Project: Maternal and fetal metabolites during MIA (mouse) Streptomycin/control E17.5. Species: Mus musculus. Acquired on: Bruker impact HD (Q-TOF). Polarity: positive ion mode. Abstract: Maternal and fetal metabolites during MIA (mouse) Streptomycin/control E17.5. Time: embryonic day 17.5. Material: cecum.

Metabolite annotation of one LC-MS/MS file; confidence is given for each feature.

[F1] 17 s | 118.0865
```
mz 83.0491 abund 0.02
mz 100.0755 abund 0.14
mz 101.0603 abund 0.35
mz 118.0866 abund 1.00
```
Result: Ion formula C5H12NO2+; adduct and structure open.

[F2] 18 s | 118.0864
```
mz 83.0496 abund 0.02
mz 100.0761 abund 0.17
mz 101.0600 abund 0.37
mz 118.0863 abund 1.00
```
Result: Peaks explained: 101.0600 C5H9O2+, 100.0761 C5H10NO+. Ion formula C5H12NO2+; adduct and structure open.

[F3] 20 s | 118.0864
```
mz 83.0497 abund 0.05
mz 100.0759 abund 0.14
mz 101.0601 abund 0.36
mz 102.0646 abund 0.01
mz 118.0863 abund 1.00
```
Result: Ion formula C5H12NO2+; adduct and structure open.

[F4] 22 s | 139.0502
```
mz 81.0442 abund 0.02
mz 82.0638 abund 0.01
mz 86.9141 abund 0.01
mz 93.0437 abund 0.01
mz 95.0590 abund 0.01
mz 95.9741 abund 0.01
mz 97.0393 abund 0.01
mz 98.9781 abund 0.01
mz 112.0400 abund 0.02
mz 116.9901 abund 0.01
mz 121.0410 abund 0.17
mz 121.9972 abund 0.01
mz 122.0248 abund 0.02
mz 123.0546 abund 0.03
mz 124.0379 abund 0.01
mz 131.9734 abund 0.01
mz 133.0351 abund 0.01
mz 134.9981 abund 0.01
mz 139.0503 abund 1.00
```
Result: Assigned ions: 122.0248 C6H4NO2+, 121.0410 C6H5N2O+, 112.0400 C5H6NO2+, 81.0442 C4H5N2+. C6H7N2O2+; most likely C6H6N2O2 as [M+H]+. No structure assigned.
Possible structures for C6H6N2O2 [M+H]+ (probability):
  Urocanic acid, O=C(O)C=Cc1cnc[nH]1, p=0.34
  2-aminonicotinic acid, Nc1ncccc1C(=O)O, p=0.05
  4-aminonicotinic acid, Nc1ccncc1C(=O)O, p=0.05
  not listed, p=0.56

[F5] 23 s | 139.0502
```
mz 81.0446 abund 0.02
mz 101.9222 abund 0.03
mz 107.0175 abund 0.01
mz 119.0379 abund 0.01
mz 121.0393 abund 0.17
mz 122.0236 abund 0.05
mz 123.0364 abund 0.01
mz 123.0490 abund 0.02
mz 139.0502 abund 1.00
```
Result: C6H7N2O2+; most likely C6H6N2O2 as [M+H]+. No structure assigned.
Possible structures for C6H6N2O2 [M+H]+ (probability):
  6-aminonicotinic acid, Nc1ccc(C(=O)O)cn1, p=0.43
  Urocanic acid, O=C(O)C=Cc1cnc[nH]1, p=0.07
  N=c1c(=N)c(=CO)c1=CO, p=0.06
  O=C(CO)c1cnccn1 (in silico), p=0.03
  not listed, p=0.41

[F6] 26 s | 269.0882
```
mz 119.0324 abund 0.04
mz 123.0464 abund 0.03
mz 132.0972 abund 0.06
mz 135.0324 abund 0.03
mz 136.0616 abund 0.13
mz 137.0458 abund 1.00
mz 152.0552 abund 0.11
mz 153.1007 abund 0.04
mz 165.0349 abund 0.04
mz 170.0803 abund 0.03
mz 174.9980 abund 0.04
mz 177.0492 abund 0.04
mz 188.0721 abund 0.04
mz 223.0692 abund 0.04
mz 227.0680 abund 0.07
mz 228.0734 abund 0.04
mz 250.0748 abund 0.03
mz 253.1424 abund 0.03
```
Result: Fragments: 227.0680 C9H11N2O5+, 177.0492 C5H9N2O5+, 152.0552 C4H10NO5+, 136.0616 C4H10NO4+. C10H13N4O5+; most likely C10H12N4O5 as [M+H]+. No structure assigned. Likely class: Purine nucleosides.
Possible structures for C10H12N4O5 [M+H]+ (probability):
  Allopurinol riboside, OCC1OC(n2ncc3c(O)ncnc32)C(O)C1O, p=0.25
  not listed, p=0.75

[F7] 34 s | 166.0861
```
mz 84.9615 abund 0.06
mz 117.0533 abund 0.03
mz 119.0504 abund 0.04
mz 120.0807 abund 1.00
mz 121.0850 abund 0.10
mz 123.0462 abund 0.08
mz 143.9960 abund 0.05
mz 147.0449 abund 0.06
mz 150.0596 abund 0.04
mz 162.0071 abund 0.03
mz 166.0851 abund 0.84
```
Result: C9H12NO2+; most likely C9H11NO2 as [M+H]+. No structure assigned.

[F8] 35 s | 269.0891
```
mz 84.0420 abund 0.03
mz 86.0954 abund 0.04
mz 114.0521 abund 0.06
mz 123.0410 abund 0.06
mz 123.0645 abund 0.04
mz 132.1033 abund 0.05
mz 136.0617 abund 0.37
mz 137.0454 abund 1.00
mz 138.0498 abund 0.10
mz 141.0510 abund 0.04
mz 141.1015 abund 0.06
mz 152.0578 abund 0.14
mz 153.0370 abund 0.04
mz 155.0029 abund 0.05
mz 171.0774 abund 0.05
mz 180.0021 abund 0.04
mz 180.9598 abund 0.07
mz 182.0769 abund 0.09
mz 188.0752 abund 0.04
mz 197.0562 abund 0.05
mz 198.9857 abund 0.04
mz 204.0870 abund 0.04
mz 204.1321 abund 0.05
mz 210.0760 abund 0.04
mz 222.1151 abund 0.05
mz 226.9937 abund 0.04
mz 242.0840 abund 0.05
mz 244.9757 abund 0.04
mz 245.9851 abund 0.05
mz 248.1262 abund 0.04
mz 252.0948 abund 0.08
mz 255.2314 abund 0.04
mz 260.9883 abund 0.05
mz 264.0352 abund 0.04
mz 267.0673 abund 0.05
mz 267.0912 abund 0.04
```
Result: Fragments: 197.0562 C8H9N2O4+, 141.1015 C7H13N2O+, 136.0617 C4H10NO4+, 123.0410 C2H7N2O4+. C10H13N4O5+; most likely C10H12N4O5 as [M+H]+. No structure assigned. Likely class: Purine nucleosides.
Possible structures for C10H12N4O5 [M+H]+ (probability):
  Allopurinol riboside, OCC1OC(n2ncc3c(O)ncnc32)C(O)C1O, p=0.21
  not listed, p=0.79

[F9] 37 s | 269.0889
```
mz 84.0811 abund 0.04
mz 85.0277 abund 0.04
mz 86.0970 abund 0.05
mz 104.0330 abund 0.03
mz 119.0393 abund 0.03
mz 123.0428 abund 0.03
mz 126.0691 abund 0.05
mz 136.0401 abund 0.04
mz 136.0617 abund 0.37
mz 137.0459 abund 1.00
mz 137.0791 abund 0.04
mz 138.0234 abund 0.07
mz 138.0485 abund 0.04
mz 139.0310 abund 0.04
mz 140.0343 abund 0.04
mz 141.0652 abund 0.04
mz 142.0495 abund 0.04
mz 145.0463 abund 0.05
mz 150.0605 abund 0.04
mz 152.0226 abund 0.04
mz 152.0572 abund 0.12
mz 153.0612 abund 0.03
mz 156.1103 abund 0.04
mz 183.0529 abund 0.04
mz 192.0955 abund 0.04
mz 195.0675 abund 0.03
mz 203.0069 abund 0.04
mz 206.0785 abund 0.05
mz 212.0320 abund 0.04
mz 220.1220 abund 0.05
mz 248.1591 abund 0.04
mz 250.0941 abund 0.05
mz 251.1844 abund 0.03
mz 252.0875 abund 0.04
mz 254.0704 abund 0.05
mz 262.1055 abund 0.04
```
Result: C10H13N4O5+; most likely C10H12N4O5 as [M+H]+. No structure assigned. Likely class: Purine nucleosides.
Possible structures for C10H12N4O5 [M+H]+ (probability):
  Allopurinol riboside, OCC1OC(n2ncc3c(O)ncnc32)C(O)C1O, p=0.12
  not listed, p=0.88

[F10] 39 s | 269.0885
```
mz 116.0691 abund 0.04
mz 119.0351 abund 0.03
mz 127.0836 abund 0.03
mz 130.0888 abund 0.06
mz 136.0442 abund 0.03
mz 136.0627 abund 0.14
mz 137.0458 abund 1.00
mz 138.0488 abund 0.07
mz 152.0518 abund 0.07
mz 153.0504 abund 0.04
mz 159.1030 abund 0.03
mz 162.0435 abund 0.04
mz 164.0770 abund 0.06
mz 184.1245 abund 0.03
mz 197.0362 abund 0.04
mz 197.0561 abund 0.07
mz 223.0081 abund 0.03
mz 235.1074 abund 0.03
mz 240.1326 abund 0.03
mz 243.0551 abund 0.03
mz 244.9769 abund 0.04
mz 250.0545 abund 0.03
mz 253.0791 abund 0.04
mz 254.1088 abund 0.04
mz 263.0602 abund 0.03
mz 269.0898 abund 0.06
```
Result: C10H13N4O5+; most likely C10H12N4O5 as [M+H]+. No structure assigned.
Possible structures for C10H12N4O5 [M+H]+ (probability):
  Allopurinol riboside, OCC1OC(n2ncc3c(O)ncnc32)C(O)C1O, p=0.25
  not listed, p=0.75

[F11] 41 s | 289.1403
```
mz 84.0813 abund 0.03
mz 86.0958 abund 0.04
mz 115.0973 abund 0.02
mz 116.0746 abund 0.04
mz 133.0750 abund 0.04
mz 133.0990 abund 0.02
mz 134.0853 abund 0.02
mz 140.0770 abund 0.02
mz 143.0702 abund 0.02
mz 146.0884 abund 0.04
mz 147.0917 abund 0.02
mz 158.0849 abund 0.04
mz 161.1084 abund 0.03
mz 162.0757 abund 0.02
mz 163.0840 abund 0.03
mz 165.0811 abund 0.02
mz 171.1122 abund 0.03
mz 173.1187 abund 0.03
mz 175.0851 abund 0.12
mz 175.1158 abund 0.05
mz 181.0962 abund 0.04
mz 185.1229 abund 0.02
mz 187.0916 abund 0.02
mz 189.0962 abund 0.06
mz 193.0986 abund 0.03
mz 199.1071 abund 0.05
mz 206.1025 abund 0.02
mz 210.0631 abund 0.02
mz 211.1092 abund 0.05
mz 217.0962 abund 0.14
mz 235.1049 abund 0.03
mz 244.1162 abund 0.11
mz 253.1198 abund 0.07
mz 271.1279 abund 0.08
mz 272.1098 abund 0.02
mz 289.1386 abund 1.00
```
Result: Best ion formula, uncertain: C12H21N2O6+.
Possible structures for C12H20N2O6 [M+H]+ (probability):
  1-[5-(3,4-dihydroxybutyl)pyrazin-2-yl]butane-1,2,3,4-tetrol, OCC(O)CCc1cnc(C(O)C(O)C(O)CO)cn1, p=0.07
  OCC(O)CCc1cncc(C(O)C(O)C(O)CO)n1 (in silico), p=0.05
  OCCC(O)Cc1cnc(C(O)C(O)C(O)CO)cn1, p=0.04
  OCCC(O)Cc1cncc(C(O)C(O)C(O)CO)n1 (in silico), p=0.03
  not listed, p=0.81

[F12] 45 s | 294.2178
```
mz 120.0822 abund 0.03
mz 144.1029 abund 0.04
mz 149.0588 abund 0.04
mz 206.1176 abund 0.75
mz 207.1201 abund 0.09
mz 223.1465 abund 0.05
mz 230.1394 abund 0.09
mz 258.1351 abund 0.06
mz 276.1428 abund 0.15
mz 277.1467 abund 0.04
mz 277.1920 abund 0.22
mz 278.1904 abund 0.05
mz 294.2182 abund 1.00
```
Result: C16H28N3O2+; most likely C16H27N3O2 as [M+H]+. No structure assigned.

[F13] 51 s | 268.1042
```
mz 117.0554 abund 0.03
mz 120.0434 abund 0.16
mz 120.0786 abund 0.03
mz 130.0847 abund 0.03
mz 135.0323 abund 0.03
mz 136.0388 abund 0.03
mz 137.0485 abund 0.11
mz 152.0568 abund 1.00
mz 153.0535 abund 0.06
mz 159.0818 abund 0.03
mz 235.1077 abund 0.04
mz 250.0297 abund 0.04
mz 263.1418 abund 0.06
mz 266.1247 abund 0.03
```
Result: C10H14N5O4+; most likely C10H13N5O4 as [M+H]+. No structure assigned.

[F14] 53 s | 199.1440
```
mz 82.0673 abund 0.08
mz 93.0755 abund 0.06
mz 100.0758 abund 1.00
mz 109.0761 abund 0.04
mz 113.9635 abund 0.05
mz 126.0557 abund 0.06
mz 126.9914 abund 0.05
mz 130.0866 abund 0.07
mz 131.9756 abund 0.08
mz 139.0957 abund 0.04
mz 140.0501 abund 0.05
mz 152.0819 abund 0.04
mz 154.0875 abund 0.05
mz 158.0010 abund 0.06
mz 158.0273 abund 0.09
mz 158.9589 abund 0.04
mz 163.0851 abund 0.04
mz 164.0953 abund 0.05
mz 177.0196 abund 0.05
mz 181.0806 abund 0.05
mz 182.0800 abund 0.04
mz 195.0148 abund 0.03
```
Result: Ion formula C10H19N2O2+; adduct and structure open.

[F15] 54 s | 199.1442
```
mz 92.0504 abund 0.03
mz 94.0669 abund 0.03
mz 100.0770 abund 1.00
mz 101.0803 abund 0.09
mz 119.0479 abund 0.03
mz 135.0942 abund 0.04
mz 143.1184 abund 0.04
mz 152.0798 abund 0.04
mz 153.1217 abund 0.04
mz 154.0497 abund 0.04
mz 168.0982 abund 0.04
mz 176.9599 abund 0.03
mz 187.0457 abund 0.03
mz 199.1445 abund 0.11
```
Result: Ion formula C10H19N2O2+; adduct and structure open.

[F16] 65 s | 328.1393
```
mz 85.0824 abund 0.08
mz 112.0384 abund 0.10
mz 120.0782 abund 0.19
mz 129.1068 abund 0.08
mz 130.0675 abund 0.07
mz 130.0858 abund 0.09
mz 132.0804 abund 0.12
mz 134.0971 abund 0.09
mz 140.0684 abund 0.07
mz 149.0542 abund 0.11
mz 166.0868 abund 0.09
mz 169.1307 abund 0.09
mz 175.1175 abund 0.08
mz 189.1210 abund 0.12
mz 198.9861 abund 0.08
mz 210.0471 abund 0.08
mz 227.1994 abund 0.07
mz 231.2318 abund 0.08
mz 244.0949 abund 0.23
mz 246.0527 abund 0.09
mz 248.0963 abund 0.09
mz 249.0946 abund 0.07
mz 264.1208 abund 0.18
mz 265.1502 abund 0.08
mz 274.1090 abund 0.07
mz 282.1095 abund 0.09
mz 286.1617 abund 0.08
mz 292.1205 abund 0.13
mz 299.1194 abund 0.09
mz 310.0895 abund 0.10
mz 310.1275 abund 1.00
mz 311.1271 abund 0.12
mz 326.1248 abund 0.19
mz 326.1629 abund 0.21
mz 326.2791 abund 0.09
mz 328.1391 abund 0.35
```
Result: Assigned ions: 310.1275 C15H20NO6+, 292.1205 C15H18NO5+, 132.0804 C9H10N+. Ion formula C15H22NO7+; adduct and structure open.

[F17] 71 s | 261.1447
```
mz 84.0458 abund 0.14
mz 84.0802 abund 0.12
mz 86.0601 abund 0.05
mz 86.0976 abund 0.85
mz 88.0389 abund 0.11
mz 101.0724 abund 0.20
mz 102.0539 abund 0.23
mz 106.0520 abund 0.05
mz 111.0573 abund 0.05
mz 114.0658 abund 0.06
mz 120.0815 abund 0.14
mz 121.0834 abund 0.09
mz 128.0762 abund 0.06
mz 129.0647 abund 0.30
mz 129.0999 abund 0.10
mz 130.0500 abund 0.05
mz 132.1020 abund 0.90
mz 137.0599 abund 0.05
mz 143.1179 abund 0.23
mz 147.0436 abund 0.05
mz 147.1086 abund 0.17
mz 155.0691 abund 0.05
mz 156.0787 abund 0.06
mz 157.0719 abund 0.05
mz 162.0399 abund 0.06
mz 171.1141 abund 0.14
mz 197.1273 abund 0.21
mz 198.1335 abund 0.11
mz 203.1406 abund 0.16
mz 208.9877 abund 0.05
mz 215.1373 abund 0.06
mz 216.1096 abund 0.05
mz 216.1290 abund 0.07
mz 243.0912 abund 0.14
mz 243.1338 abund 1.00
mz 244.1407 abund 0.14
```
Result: C11H21N2O5+; most likely C11H20N2O5 as [M+H]+. No structure assigned. Likely class: Carboxylic acids and derivatives.
Possible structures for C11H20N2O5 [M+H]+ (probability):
  Glu-Leu, CC(C)CC(NC(=O)C(N)CCC(=O)O)C(=O)O, p=0.08
  glutamylisoleucine, CCC(C)C(NC(=O)C(N)CCC(=O)O)C(=O)O, p=0.06
  not listed, p=0.86

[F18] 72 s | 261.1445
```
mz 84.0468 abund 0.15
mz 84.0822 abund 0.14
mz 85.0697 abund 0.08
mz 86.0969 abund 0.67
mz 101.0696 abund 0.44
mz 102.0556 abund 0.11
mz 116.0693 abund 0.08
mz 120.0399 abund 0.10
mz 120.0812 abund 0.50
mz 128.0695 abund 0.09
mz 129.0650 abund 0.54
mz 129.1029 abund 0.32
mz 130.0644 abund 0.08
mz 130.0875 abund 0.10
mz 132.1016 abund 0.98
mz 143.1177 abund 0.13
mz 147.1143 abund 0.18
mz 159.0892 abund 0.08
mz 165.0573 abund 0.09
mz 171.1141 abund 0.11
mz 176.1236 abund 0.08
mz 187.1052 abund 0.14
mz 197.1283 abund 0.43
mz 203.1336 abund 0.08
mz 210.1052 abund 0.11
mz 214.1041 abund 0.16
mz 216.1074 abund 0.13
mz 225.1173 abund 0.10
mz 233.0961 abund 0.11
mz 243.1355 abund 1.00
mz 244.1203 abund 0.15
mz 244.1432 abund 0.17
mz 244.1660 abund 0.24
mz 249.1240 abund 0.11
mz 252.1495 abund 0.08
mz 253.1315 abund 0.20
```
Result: Assigned ions: 243.1355 C11H19N2O4+, 132.1016 C6H14NO2+, 129.0650 C5H9N2O2+, 86.0969 C5H12N+. Ion formula C11H21N2O5+; adduct and structure open. Likely class: Carboxylic acids and derivatives.
